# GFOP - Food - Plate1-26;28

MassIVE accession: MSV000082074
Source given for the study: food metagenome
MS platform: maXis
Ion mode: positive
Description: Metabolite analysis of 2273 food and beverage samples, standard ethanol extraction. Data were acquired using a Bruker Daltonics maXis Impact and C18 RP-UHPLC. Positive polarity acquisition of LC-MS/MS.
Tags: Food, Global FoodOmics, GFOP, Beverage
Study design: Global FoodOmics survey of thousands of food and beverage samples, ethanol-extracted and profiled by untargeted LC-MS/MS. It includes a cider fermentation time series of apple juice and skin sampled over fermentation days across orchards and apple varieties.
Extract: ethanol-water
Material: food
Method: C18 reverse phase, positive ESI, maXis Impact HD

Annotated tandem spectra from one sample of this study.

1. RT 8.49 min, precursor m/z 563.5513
very strong, above 60% of base peak:
282.2784 [C18H36NO+]
medium, 5-25%:
97.1009 [C7H13+]	128.1061 [C7H14NO+]	135.1159 [C10H15+]	149.1315 [C11H17+]	247.2409 [C18H31+]	265.2516 [C18H33O+]	283.2819
weak, below 5%:
111.1161 [C8H15+]	114.0906 [C6H12NO+]	121.1003	142.1217 [C8H16NO+]	248.2444	266.2552
Annotation: Ion formula C36H71N2O2+; adduct and structure open.

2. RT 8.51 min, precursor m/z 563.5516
very strong, above 60% of base peak:
282.2783 [C18H36NO+]
medium, 5-25%:
97.1009 [C7H13+]	111.1160 [C8H15+]	114.0906 [C6H12NO+]	128.1060 [C7H14NO+]	135.1157 [C10H15+]	149.1311 [C11H17+]	247.2410 [C18H31+]	265.2514 [C18H33O+]	283.2818
weak, below 5%:
121.1003 [C9H13+]	142.1215 [C8H16NO+]	163.1470 [C12H19+]	266.2549
Annotation: Ion formula C36H71N2O2+; adduct and structure open.

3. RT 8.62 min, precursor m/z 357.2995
very strong, above 60% of base peak:
121.1000 [C9H13+]	135.1156 [C10H15+]	265.2513 [C18H33O+]
strong, 25-60%:
81.0702 [C6H9+]	83.0851 [C6H11+]	95.0856 [C7H11+]	97.1005 [C7H13+]	107.0849 [C8H11+]	109.1004 [C8H13+]	149.1311 [C11H17+]	247.2402 [C18H31+]	339.2892
medium, 5-25%:
93.0690 [C7H9+]	163.1463 [C12H19+]
Annotation: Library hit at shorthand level: MG 18:1 | C21H40O4 | [M+H]+.

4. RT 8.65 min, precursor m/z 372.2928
very strong, above 60% of base peak:
268.2989 [C18H38N+]	372.2926 [precursor]
strong, 25-60%:
326.2872 [C20H40NS+]
medium, 5-25%:
116.0527 [C5H10NS+]	269.3020	283.2457	327.2912	355.2671
weak, below 5%:
83.0851	87.0261	95.0858	101.0412 [C5H9S+]	109.1009 [C8H13+]	309.2625
Annotation: Ion C21H42NO2S+, likely [M+H]+ of C21H41NO2S; structure open. Likely class: Carboxylic acids and derivatives.
Chance of each structure for C21H41NO2S [M+H]+: CCCCCCCCCCCCCCCCCC1NC(C(=O)O)CS1 (in silico) 22%; not listed 78%

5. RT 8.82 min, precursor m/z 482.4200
very strong, above 60% of base peak:
482.4198 [precursor]
strong, 25-60%:
85.0283 [C4H5O2+]
medium, 5-25%:
144.1006 [C7H14NO2+]	339.2906	423.3449 [C26H47O4+]
weak, below 5%:
86.0321	95.0870	97.0993	157.0478 [C7H9O4+]	184.0745	321.3166	353.2730	364.3347	424.3496
Annotation: acylcarnitine; CAR 22:1; C29H55NO4; [M+H]+. The chain is known only by its carbons and double bonds.

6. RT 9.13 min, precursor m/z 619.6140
very strong, above 60% of base peak:
310.3097 [C20H40NO+]
medium, 5-25%:
275.2724 [C20H35+]	293.2831 [C20H37O+]	311.3132
weak, below 5%:
97.1009 [C7H13+]	111.1163	114.0906	128.1060	135.1154 [C10H15+]	142.1215	149.1312 [C11H17+]	156.1370	276.2760	294.2865
Annotation: Ion formula C40H79N2O2+; adduct and structure open.

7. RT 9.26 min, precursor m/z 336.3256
very strong, above 60% of base peak:
81.0697 [C6H9+]	95.0848 [C7H11+]	109.0999 [C8H13+]	319.2981 [C22H39O+]
strong, 25-60%:
97.1010 [C7H13+]	107.0847 [C8H11+]	121.1013 [C9H13+]	123.1158 [C9H15+]	133.0997 [C10H13+]	135.1158 [C10H15+]	147.1153 [C11H15+]	149.1313 [C11H17+]	161.1329	294.2803
Annotation: Ion C22H42NO+, likely [M+H]+ of C22H41NO; structure open.

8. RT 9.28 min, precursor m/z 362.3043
very strong, above 60% of base peak:
316.2987 [C22H38N+]
medium, 5-25%:
106.0640 [C7H8N+]	317.3023	344.2975	362.3053 [precursor]
weak, below 5%:
120.0806	127.0368	318.3005	345.2923	360.3705
Annotation: Ion formula C23H40NO2+; adduct and structure open.

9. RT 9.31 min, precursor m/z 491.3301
very strong, above 60% of base peak:
298.2555 [C18H36NS+]
strong, 25-60%:
120.0800 [C8H10N+]	491.3293 [precursor]
medium, 5-25%:
116.0516 [C5H10NS+]	166.0848 [C9H12NO2+]	174.0899 [C11H12NO+]	206.0621 [C11H12NOS+]	240.2673 [C16H34N+]	281.2282 [C18H33S+]	299.2582	342.3151	388.3209
weak, below 5%:
264.2685	300.2535
Annotation: Ion C28H47N2O3S+, likely [M+H]+ of C28H46N2O3S; structure open. Likely class: Carboxylic acids and derivatives.
Chance of each structure for C28H46N2O3S [M+H]+: CCCCCCCCCCCCCCCC1NC(C(=O)NC(Cc2ccccc2)C(=O)O)CS1 (in silico) 19%; not listed 81%

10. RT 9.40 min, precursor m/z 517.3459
very strong, above 60% of base peak:
324.2713 [C20H38NS+]
strong, 25-60%:
120.0798 [C8H10N+]	517.3451 [precursor]
medium, 5-25%:
166.0850 [C9H12NO2+]	174.0904 [C11H12NO+]	184.0721	206.0606	266.2826 [C18H36N+]	267.2853	325.2744	326.2699	368.3343	414.3380	415.3389
Annotation: Ion C30H49N2O3S+, likely [M+H]+ of C30H48N2O3S; structure open.
Chance of each structure for C30H48N2O3S [M+H]+: CCCCCC=CCC=CCCCCCCCCNC(CS)C(=O)NC(Cc1ccccc1)C(=O)O (in silico) 16%; O=C(O)C(Cc1ccccc1)NC(=O)C1CSC2(CCCCCCCCCCCCCCCCC2)N1 (in silico) 5%; not listed 79%

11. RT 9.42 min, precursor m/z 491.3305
very strong, above 60% of base peak:
298.2556 [C18H36NS+]
strong, 25-60%:
120.0800 [C8H10N+]	491.3304 [precursor]
medium, 5-25%:
116.0520 [C5H10NS+]	166.0850 [C9H12NO2+]	174.0902 [C11H12NO+]	206.0625 [C11H12NOS+]	240.2676 [C16H34N+]	281.2291 [C18H33S+]	299.2589	342.3155	388.3210
weak, below 5%:
389.3242	474.3039
Annotation: Ion C28H47N2O3S+, likely [M+H]+ of C28H46N2O3S; structure open. Likely class: Carboxylic acids and derivatives.
Chance of each structure for C28H46N2O3S [M+H]+: CCCCCCCCCCCCCCCC1NC(C(=O)NC(Cc2ccccc2)C(=O)O)CS1 (in silico) 19%; not listed 81%

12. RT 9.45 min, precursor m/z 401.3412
very strong, above 60% of base peak:
401.3410 [precursor]
strong, 25-60%:
383.3298 [C27H43O+]
medium, 5-25%:
81.0706	95.0855 [C7H11+]	109.1001 [C8H13+]	133.1002 [C10H13+]	135.1147	145.1002 [C11H13+]	147.1157 [C11H15+]	157.0997 [C12H13+]	159.1159 [C12H15+]	175.1104 [C12H15O+]	365.3199 [C27H41+]	384.3328
Annotation: Ion C27H45O2+, likely [M+H]+ of C27H44O2; structure open. Likely class: Steroids and steroid derivatives.
Chance of each structure for C27H44O2 [M+H]+: 7-Oxocholesterol, CC(C)CCCC(C)C1CCC2C3C(=O)C=C4CC(O)CCC4(C)C3CCC12C 25%; alfacalcidol, C=C1C(=CC=C2CCCC3(C)C2CCC3C(C)CCCC(C)C)CC(O)CC1O 16%; C=C1CC(O)C(O)CC1=CC=C1CCCC2(C)C1CCC2C(C)CCCC(C)C 6%; 5.alpha.Cholest-7-ene-3.beta.ol-6-one, CC(C)CCCC(C)C1CCC2C3=CC(=O)C4CC(O)CCC4(C)C3CCC21C 6%; cholesta-5,7-dien-3beta,4beta-diol, CC(C)CCCC(C)C1CCC2C3=CC=C4C(O)C(O)CCC4(C)C3CCC21C 5%; not listed 42%

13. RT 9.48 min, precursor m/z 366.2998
very strong, above 60% of base peak:
110.0591 [C6H8NO+]	124.0745 [C7H10NO+]	320.2937 [C21H38NO+]	322.3103 [C21H40NO+]	366.3002 [precursor]
strong, 25-60%:
138.0536 [C7H8NO2+]	152.0689 [C8H10NO2+]	348.2870 [C22H38NO2+]
medium, 5-25%:
111.0670	112.0745 [C6H10NO+]	156.0648 [C7H10NO3+]	292.2977 [C20H38N+]	321.2986	364.3321
Annotation: Ion C22H40NO3+, likely [M+H]+ of C22H39NO3; structure open.

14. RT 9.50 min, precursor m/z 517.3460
very strong, above 60% of base peak:
324.2713 [C20H38NS+]
strong, 25-60%:
120.0800 [C8H10N+]	517.3456 [precursor]
medium, 5-25%:
116.0521 [C5H10NS+]	166.0847 [C9H12NO2+]	174.0900 [C11H12NO+]	206.0623 [C11H12NOS+]	266.2827 [C18H36N+]	290.2831 [C20H36N+]	307.2441 [C20H35S+]	325.2740	368.3304 [C26H42N+]	414.3363	415.3399
Annotation: Ion C30H49N2O3S+, likely [M+H]+ of C30H48N2O3S; structure open.
Chance of each structure for C30H48N2O3S [M+H]+: CCCCCC=CCC=CCCCCCCCCNC(CS)C(=O)NC(Cc1ccccc1)C(=O)O (in silico) 16%; O=C(O)C(Cc1ccccc1)NC(=O)C1CSC2(CCCCCCCCCCCCCCCCC2)N1 (in silico) 5%; not listed 79%

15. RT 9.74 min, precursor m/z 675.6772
very strong, above 60% of base peak:
338.3414 [C22H44NO+]
strong, 25-60%:
321.3145 [C22H41O+]	339.3445
medium, 5-25%:
135.1157 [C10H15+]	303.3039 [C22H39+]	322.3181
weak, below 5%:
97.1008 [C7H13+]	111.1160 [C8H15+]	114.0906 [C6H12NO+]	128.1060 [C7H14NO+]	142.1214 [C8H16NO+]	149.1313 [C11H17+]	156.1372	304.3073
Annotation: Ion formula C44H87N2O2+; adduct and structure open.

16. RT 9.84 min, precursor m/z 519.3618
very strong, above 60% of base peak:
326.2867 [C20H40NS+]
strong, 25-60%:
519.3610 [precursor]
medium, 5-25%:
120.0799 [C8H10N+]	166.0853 [C9H12NO2+]	174.0900 [C11H12NO+]	184.0728	206.0627 [C11H12NOS+]	268.2987 [C18H38N+]	269.3014	309.2598 [C20H37S+]	327.2901	328.2845	416.3522	502.3365
Annotation: Ion C30H51N2O3S+, likely [M+H]+ of C30H50N2O3S; structure open.
Chance of each structure for C30H50N2O3S [M+H]+: CCCCCCCCC=CCCCCCCCCNC(CS)C(=O)NC(Cc1ccccc1)C(=O)O (in silico) 13%; CCCCCCCCCCCCCCCCCC1NC(C(=O)NC(Cc2ccccc2)C(=O)O)CS1 (in silico) 7%; not listed 80%

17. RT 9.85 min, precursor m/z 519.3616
very strong, above 60% of base peak:
326.2871 [C20H40NS+]
strong, 25-60%:
327.2901	519.3610 [precursor]
medium, 5-25%:
116.0525 [C5H10NS+]	120.0799 [C8H10N+]	166.0853 [C9H12NO2+]	174.0907 [C11H12NO+]	184.0717	206.0616 [C11H12NOS+]	268.2993 [C18H38N+]	269.3024	309.2616	328.2873	416.3517
Annotation: Ion C30H51N2O3S+, likely [M+H]+ of C30H50N2O3S; structure open.
Chance of each structure for C30H50N2O3S [M+H]+: CCCCCCCCC=CCCCCCCCCNC(CS)C(=O)NC(Cc1ccccc1)C(=O)O (in silico) 13%; CCCCCCCCCCCCCCCCCC1NC(C(=O)NC(Cc2ccccc2)C(=O)O)CS1 (in silico) 7%; not listed 80%

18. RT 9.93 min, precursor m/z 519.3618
very strong, above 60% of base peak:
326.2869 [C20H40NS+]
strong, 25-60%:
519.3615 [precursor]
medium, 5-25%:
116.0520 [C5H10NS+]	120.0797 [C8H10N+]	166.0850 [C9H12NO2+]	174.0904 [C11H12NO+]	206.0622 [C11H12NOS+]	268.2991 [C18H38N+]	269.3025	309.2606 [C20H37S+]	327.2901	328.2860	416.3519	417.3553
Annotation: Ion C30H51N2O3S+, likely [M+H]+ of C30H50N2O3S; structure open.
Chance of each structure for C30H50N2O3S [M+H]+: CCCCCCCCC=CCCCCCCCCNC(CS)C(=O)NC(Cc1ccccc1)C(=O)O (in silico) 13%; CCCCCCCCCCCCCCCCCC1NC(C(=O)NC(Cc2ccccc2)C(=O)O)CS1 (in silico) 7%; not listed 80%

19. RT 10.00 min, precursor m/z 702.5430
very strong, above 60% of base peak:
339.2889 [C21H39O3+]
strong, 25-60%:
184.0717 [C5H15NO4P+]
medium, 5-25%:
266.2817 [C18H36N+]	279.2666 [C19H35O+]	340.2906	364.2604	561.5237 [C37H69O3+]
weak, below 5%:
121.0996	135.1131	185.0761	341.2935	365.2663	562.5267	603.5355
Annotation: Ion formula C39H77NO7P+; adduct and structure open. Likely class: Glycerophospholipids.

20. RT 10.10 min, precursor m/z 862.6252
very strong, above 60% of base peak:
264.2676 [C18H34N+]	520.5087
strong, 25-60%:
521.5127
medium, 5-25%:
252.2672 [C17H34N+]	265.2712	282.2779 [C18H36NO+]	502.4986	503.5027	844.6152	845.6188
weak, below 5%:
184.0718	490.4981	522.5155	859.5928
Annotation: [M+H]+ of Hex2Cer 18:1;O2/16:0, C46H87NO13; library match, given at the level the spectrum supports.

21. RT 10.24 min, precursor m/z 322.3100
very strong, above 60% of base peak:
322.3093 [precursor]
medium, 5-25%:
126.0918	280.2994 [C19H38N+]
weak, below 5%:
83.0859 [C6H11+]	86.0584	98.0586 [C5H8NO+]	112.0751 [C6H10NO+]	240.2689	281.3038	294.3156	304.3004
Annotation: Ion formula C21H40NO+; adduct and structure open.

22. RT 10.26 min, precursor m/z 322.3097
very strong, above 60% of base peak:
322.3097 [precursor]
medium, 5-25%:
280.2993 [C19H38N+]
weak, below 5%:
81.0708	83.0874	86.0603 [C4H8NO+]	91.0532 [C7H7+]	95.0857 [C7H11+]	97.1023	98.0589 [C5H8NO+]	112.0763	126.0917	281.3029	294.3164	304.2965 [C21H38N+]
Annotation: Ion formula C21H40NO+; adduct and structure open.

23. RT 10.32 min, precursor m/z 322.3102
very strong, above 60% of base peak:
322.3098 [precursor]
medium, 5-25%:
98.0591 [C5H8NO+]	280.2991 [C19H38N+]
weak, below 5%:
83.0857 [C6H11+]	86.0597 [C4H8NO+]	95.0845 [C7H11+]	108.0767	109.1020	112.0758 [C6H10NO+]	126.0945	278.2807	281.3005	304.2973 [C21H38N+]	320.3123
Annotation: Ion formula C21H40NO+; adduct and structure open.

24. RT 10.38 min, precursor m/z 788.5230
very strong, above 60% of base peak:
184.0724 [C5H15NO4P+]	647.5023 [C43H67O4+]
strong, 25-60%:
648.5061 [C39H71NO4P+]
medium, 5-25%:
185.0750	203.1788 [C15H23+]	330.2785 [C22H36NO+]	361.2729 [C23H37O3+]	362.2755	649.5110
weak, below 5%:
119.0845	133.1004 [C10H13+]	337.2716	731.4989	786.5991
Annotation: Ion formula C45H75NO8P+; adduct and structure open.

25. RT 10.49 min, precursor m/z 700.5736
very strong, above 60% of base peak:
264.2677 [C18H34N+]
medium, 5-25%:
252.2674 [C17H34N+]	265.2706	282.2776 [C18H36NO+]	502.4974 [C34H64NO+]	520.5090	521.5111	682.5610 [C40H76NO7+]
weak, below 5%:
184.0721	266.2773	283.2816	490.4996	503.5011	683.5629
Annotation: Level 3: HexCer 18:1;O2/16:0 | C40H77NO8 | [M+H]+. Double-bond positions are not determined.

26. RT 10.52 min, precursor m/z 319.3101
very strong, above 60% of base peak:
319.3101 [precursor]
medium, 5-25%:
109.0754 [C6H9N2+]	304.2871 [C20H36N2+•]
weak, below 5%:
96.0688	108.0683	110.0802	121.0731	122.0816	123.0909 [C7H11N2+]	135.0900 [C8H11N2+]	290.2787	291.2787	302.2858	305.2900
Annotation: Ion formula C21H39N2+; adduct and structure open.

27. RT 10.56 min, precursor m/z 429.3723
very strong, above 60% of base peak:
165.0897 [C10H13O2+]
strong, 25-60%:
149.0962 [C10H13O+]	429.3716 [precursor]
medium, 5-25%:
109.1017	135.0804 [C9H11O+]	163.1106 [C11H15O+]	166.0929	177.0907 [C11H13O2+]	179.1060 [C11H15O2+]	187.1109 [C13H15O+]	191.1053 [C12H15O2+]	205.1204 [C13H17O2+]	219.1332	233.1544
Annotation: Ion formula C29H49O2+; adduct and structure open. Likely class: Prenol lipids.
Chance of each structure for C29H48O2 [M+H]+: Cc1c(C)c2c(c(C)c1O)CCC(C)(C=CCC(C)CCCC(C)CCCC(C)C)O2 26%; not listed 74%

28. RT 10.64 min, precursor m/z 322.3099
very strong, above 60% of base peak:
322.3099 [precursor]
medium, 5-25%:
294.3145 [C20H40N+]
weak, below 5%:
81.0708	84.0810 [C5H10N+]	95.0856 [C7H11+]	109.1007 [C8H13+]	110.0597 [C6H8NO+]	111.0672	112.0749 [C6H10NO+]	125.0828	266.2849	295.3175	304.2987 [C21H38N+]	305.2850
Annotation: Ion C21H40NO+, likely [M+H]+ of C21H39NO; structure open.

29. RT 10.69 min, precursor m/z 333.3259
very strong, above 60% of base peak:
333.3257 [precursor]
medium, 5-25%:
123.0907 [C7H11N2+]	318.3022 [C21H38N2+•]
weak, below 5%:
122.0831	124.0949	135.0891	136.0985	149.1051	150.1106	319.3051
Annotation: Ion formula C22H41N2+; adduct and structure open.
Chance of each structure for C22H41N2 [M]+: N,N-dimethyl-1-pentadecylpyridin-1-ium-4-amine, CCCCCCCCCCCCCCC[n+]1ccc(N(C)C)cc1 30%; not listed 70%

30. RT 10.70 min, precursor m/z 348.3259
very strong, above 60% of base peak:
348.3256 [precursor]
medium, 5-25%:
110.0597 [C6H8NO+]	112.0752 [C6H10NO+]	320.3306 [C22H42N+]
weak, below 5%:
95.0852 [C7H11+]	96.0802 [C6H10N+]	98.0603 [C5H8NO+]	109.0995	111.0666	124.0743 [C7H10NO+]	125.0830	126.0876	304.3005	321.3333
Annotation: Ion formula C23H42NO+; adduct and structure open.
